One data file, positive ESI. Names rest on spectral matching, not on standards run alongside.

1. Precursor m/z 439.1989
# Intense [above 30% of base peak]
309.0764 [C18H13O5+], 439.1986 [precursor]
# Moderate [5-30%]
114.1028 [C5H12N3+], 115.0869 [C5H11N2O+], 157.1087 [C6H13N4O+], 215.1396 [C10H19N2O3+], 263.0713 [C17H11O3+], 265.0865 [C17H13O3+], 291.0659 [C18H11O4+], 422.1715 [C23H24N3O5+ (NH3 lost)]
# Faint [below 5%]
116.0708 [C5H10NO2+], 131.1294 [C5H15N4+], 211.1446 [C11H19N2O2+], 216.1428, 229.1553 [C11H21N2O3+], 292.0692, 310.0801, 379.1659 [C22H23N2O4+ (CH4N2O lost)], 380.1500 [C22H22NO5+ (CH5N3 lost)], 395.2096 [C22H27N4O3+ (CO2 lost)], 404.1610 [C23H22N3O4+ (H2O + NH3 lost)], 421.1881 [C23H25N4O4+ (H2O lost)], 423.1751
Call: Ion C23H27N4O5+, likely [M+H]+ of C23H26N4O5; structure open. RT = 3.3 min.
Candidates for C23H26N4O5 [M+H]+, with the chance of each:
- NC(N)=NCCCCNC(=O)C=Cc1ccc2c(c1)C(C(=O)O)C(c1ccc(O)cc1)O2 (0.06)
- NC(N)=NCCCCNC(=O)C1c2cc(C=CC(=O)O)ccc2OC1c1ccc(O)cc1 (0.04)
- none of these (0.90)

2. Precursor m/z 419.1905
# Intense [above 30% of base peak]
306.1066 [C12H17N3NaO5+], 419.1910 [precursor]
# Faint [below 5%]
116.0707 [C5H10NO2+], 120.0809 [C8H10N+], 129.1026 [C6H13N2O+], 166.0864 [C9H12NO2+], 216.1135 [C12H14N3O+], 307.1100, 320.1242 [C15H18N3O5+ (C3H10NNaO lost)]
Call: Ion C18H28N4NaO6+, likely [M+Na]+ of C18H28N4O6; structure open. RT = 2.3 min

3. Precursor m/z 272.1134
# Intense [above 30% of base peak]
184.0972 [C9H14NO3+ (C3H4O3 lost)], 212.0921 [C10H14NO4+ (C2H4O2 lost)]
# Moderate [5-30%]
230.1028 [C10H16NO5+ (C2H2O lost)], 272.1135 [precursor]
# Faint [below 5%]
166.0866 [C9H12NO2+], 213.0956
Call: Ion C12H18NO6+, likely [M+H]+ of C12H17NO6; structure open. Class: Carboxylic acids and derivatives. RT = 2.0 min

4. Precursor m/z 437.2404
# Intense [above 30% of base peak]
229.1552 [C11H21N2O3+]
# Moderate [5-30%]
116.0708 [C5H10NO2+], 181.0976 [C9H13N2O2+], 209.0926 [C10H13N2O3+], 230.1589
# Faint [below 5%]
183.1496 [C10H19N2O+]
Call: Ion C21H33N4O6+, likely [M+H]+ of C21H32N4O6; structure open. Class: Polypeptides. RT = 2.7 min

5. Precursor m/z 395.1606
# Intense [above 30% of base peak]
130.0653 [C9H8N+], 172.0760 [C11H10NO+], 190.0865 [C11H12NO2+]
# Moderate [5-30%]
118.0653 [C8H8N+], 144.0810 [C10H10N+], 191.0899, 230.0817 [C13H12NO3+], 248.0921 [C13H14NO4+]
# Faint [below 5%]
173.0793, 202.0865 [C12H12NO2+]
Call: Ion C22H23N2O5+, likely [M+H]+ of C22H22N2O5; structure open. Class: Indoles and derivatives. RT = 4.2 min.
Candidates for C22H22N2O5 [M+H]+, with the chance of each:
- O=C(O)C(O)Cc1c(C(c2c[nH]c3ccccc23)C(O)CO)[nH]c2ccccc12 (in silico) (0.13)
- none of these (0.87)

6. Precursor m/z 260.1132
# Intense [above 30% of base peak]
214.1078 [C10H16NO4+ (CH2O2 lost)]
# Moderate [5-30%]
101.0235 [C4H5O3+], 128.0344 [C5H6NO3+], 132.1021 [C6H14NO2+], 168.1022 [C9H14NO2+ (C2H4O4 lost)], 196.0972 [C10H14NO3+ (CH2O2 + H2O lost)], 215.1111, 242.1028 [C11H16NO5+ (H2O lost)]
# Faint [below 5%]
129.1024, 130.0502 [C5H8NO3+]
Call: Ion C11H18NO6+, likely [M+H]+ of C11H17NO6; structure open. Class: Carboxylic acids and derivatives. RT = 1.8 min.
Candidates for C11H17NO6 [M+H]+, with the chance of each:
- CC(C)CC(NC(=O)C(=O)CCC(=O)O)C(=O)O (in silico) (0.08)
- 2-[(4-carboxy-4-oxobutanoyl)amino]-4-methylpentanoic acid, CC(C)CC(NC(=O)CCC(=O)C(=O)O)C(=O)O (0.04)
- CCC(C)C(NC(=O)C(=O)CCC(=O)O)C(=O)O (in silico) (0.03)
- none of these (0.85)

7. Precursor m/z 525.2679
# Intense [above 30% of base peak]
244.1297 [C10H18N3O4+]
# Moderate [5-30%]
110.0715 [C5H8N3+], 147.0767 [C5H11N2O3+], 227.1030, 245.1332
# Faint [below 5%]
227.1143 [C9H15N4O3+]
Call: Ion formula C23H37N6O8+; adduct and structure open. Class: Polypeptides. RT = 2.1 min

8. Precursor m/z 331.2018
# Intense [above 30% of base peak]
159.0920 [C10H11N2+ tryptophan immonium], 188.0710 [C11H10NO2+ (*C(Cc1c[nH]c2ccccc12)C(=O)O)], 205.0976 [C11H13N2O2+ (*NC(Cc1c[nH]c2ccccc12)C(=O)O)]
# Moderate [5-30%]
130.0654 [C9H8N+ indolylmethyl (quinolinium)], 146.0603 [C9H8NO+], 189.0743, 285.1967 [C18H25N2O+ (CH2O2 lost)]
# Faint [below 5%]
187.0870 [C11H11N2O+]
Call: Putatively Trp-C8:0 (C19H26N2O3, [M+H]+): O=C(CCCCCCC)NC(Cc1c[nH]c2ccccc12)C(=O)O. RT = 6.2 min

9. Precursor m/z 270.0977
# Intense [above 30% of base peak]
198.0553 [C12H8NO2+ (H8O4 lost)], 216.0660 [C12H10NO3+ (3 H2O lost)], 234.0765 [C12H12NO4+ (2 H2O lost)]
# Moderate [5-30%]
144.0447 [C9H6NO+], 162.0553 [C9H8NO2+], 235.0800, 252.0872 [C12H14NO5+ (H2O lost)]
# Faint [below 5%]
217.0696
Call: Ion C12H16NO6+, likely [M+H]+ of C12H15NO6; structure open. Class: Benzene and substituted derivatives. RT = 2.6 min.
Candidates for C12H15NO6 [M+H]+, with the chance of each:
- 2-(2,3,4,5-tetrahydroxypent-1-enylamino)benzoic acid, O=C(O)c1ccccc1NC=C(O)C(O)C(O)CO (0.48)
- 2-[(2,3,4-trihydroxyoxolan-2-yl)methylamino]benzoic acid, O=C(O)c1ccccc1NCC1(O)OCC(O)C1O (0.13)
- Nc1c(C(=O)O)cccc1C1OC(CO)C(O)C1O (0.06)
- O=C(O)c1ccccc1NC1OC(CO)C(O)C1O (0.04)
- 2-[(3,4,5-trihydroxyoxan-2-yl)amino]benzoic acid, O=C(O)c1ccccc1NC1OCC(O)C(O)C1O (0.04)
- none of these (0.25)

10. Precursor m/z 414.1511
# Intense [above 30% of base peak]
137.0236 [C7H5O3+], 177.0874 [C6H13N2O4+], 210.0765 [C10H12NO4+], 238.0715 [C11H12NO5+]
# Moderate [5-30%]
113.0711 [C5H9N2O+], 116.0708 [C5H10NO2+], 131.0818 [C5H11N2O2+], 211.0802, 220.0609 [C11H10NO4+], 278.1353 [C10H20N3O6+]
# Faint [below 5%]
136.0620, 194.0452 [C9H8NO4+]
Call: Ion C17H24N3O9+, likely [M+H]+ of C17H23N3O9; structure open. Class: Carboxylic acids and derivatives. RT = 1.8 min.
Candidates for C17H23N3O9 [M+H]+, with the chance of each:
- CC(O)C(NC(=O)c1cccc(O)c1O)C(=O)NC(CCCN(O)C=O)C(=O)O (0.43)
- none of these (0.57)

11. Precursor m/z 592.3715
# Intense [above 30% of base peak]
185.1652 [C10H21N2O+], 187.1445 [C9H19N2O2+], 213.1601 [C11H21N2O2+], 215.1395 [C10H19N2O3+], 296.1975 [C15H26N3O3+], 314.2080 [C15H28N3O4+]
# Moderate [5-30%]
169.1338 [C9H17N2O+], 197.1288 [C10H17N2O2+], 270.1819 [C13H24N3O3+], 279.1707 [C15H23N2O3+], 281.2230 [C16H29N2O2+], 297.2010, 381.2870 [C20H37N4O3+], 399.2972 [C20H39N4O4+], 409.2818 [C21H37N4O4+]
# Faint [below 5%]
166.0865 [C9H12NO2+]
Call: Ion C30H50N5O7+, likely [M+H]+ of C30H49N5O7; structure open. RT = 4.5 min

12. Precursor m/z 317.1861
# Intense [above 30% of base peak]
159.0920 [C10H11N2+], 188.0709 [C11H10NO2+], 205.0975 [C11H13N2O2+]
# Moderate [5-30%]
130.0653 [C9H8N+], 189.0742, 271.1809 [C17H23N2O+ (CH2O2 lost)]
# Faint [below 5%]
146.0603 [C9H8NO+], 187.0869 [C11H11N2O+]
Call: Ion C18H25N2O3+, likely [M+H]+ of C18H24N2O3; structure open. Class: Carboxylic acids and derivatives. RT = 5.6 min

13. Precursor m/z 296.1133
# Intense [above 30% of base peak]
130.0501 [C5H8NO3+]
# Moderate [5-30%]
102.0552 [C4H8NO2+], 131.0493 [C9H7O+], 148.0607 [C5H10NO4+], 166.0866 [C9H12NO2+], 250.1078 [C13H16NO4+ (CH2O2 lost)], 260.0922 [C14H14NO4+ (2 H2O lost)]
Call: Ion C14H18NO6+, likely [M+H]+ of C14H17NO6; structure open. Class: Carboxylic acids and derivatives. RT = 2.4 min

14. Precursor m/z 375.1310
# Intense [above 30% of base peak]
243.0881 [C12H11N4O2+], 285.0987 [C14H13N4O3+ (C3H6O3 lost)], 357.1201 [C17H17N4O5+ (H2O lost)], 375.1308 [precursor]
# Moderate [5-30%]
115.0392 [C5H7O3+], 199.0548, 244.0918, 301.1021, 329.0969, 339.1094 [C17H15N4O4+ (2 H2O lost)], 358.1235
# Faint [below 5%]
114.0916 [C6H12NO+], 186.0198, 227.0499
Call: Ion C17H19N4O6+, likely [M+H]+ of C17H18N4O6; structure open. Class: Pteridines and derivatives. RT = 2.4 min.
Candidates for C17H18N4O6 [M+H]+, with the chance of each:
- Vitamin B2 aldehyde, Cc1cc2nc3c(=O)[nH]c(=O)nc-3n(CC(O)C(O)C(O)C=O)c2cc1C (0.20)
- Cc1cc2nc3c(=O)[nH]c(=O)nc-3n(CC3OC(O)C(O)C3O)c2cc1C (0.06)
- none of these (0.74)

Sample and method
Species: Streptomyces sp.
MS platform: Q Exactive
Study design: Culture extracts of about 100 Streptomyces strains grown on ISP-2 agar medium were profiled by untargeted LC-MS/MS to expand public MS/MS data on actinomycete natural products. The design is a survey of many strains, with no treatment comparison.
Sample: material: culture extract; time: 14 days; extract: methanol; method: C18 reversed phase, positive mode DDA, Q Exactive; medium: ISP-2 agar
Title: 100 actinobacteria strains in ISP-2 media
